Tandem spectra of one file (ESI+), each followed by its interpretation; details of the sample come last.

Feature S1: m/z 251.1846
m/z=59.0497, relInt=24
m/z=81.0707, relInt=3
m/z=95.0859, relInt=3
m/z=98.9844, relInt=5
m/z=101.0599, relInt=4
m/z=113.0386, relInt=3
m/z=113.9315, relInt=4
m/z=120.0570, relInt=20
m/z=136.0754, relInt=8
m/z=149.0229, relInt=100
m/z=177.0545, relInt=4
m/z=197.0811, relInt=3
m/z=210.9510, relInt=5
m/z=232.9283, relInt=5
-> Unassigned. Retention time: 6.9 min.

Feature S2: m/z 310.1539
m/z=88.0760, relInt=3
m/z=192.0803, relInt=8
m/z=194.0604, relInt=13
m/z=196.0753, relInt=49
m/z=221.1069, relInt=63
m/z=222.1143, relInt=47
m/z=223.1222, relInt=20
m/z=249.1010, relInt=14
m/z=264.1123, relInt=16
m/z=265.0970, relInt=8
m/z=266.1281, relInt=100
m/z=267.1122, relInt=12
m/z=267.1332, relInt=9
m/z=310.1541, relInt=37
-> Ion formula C18H20N3O2+; adduct and structure open. Retention time: 6.9 min.

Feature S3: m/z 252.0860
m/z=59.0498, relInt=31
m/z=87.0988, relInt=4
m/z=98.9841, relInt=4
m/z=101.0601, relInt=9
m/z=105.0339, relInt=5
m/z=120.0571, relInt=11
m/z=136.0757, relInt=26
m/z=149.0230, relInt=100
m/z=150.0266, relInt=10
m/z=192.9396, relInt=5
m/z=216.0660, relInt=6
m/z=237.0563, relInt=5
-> Tentative composition C12H14NO5+. Retention time: 6.9 min.

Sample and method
Listed for the study as a whole: Bacteria, Fungi
Mass spectrometer: Q Exactive Plus
Preparation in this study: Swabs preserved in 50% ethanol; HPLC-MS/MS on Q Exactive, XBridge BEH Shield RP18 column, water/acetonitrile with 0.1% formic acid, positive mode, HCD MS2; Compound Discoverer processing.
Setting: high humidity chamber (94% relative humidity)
Material: building material coupon swab
Title: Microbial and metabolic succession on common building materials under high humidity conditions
Keywords: metabolomics, built environment
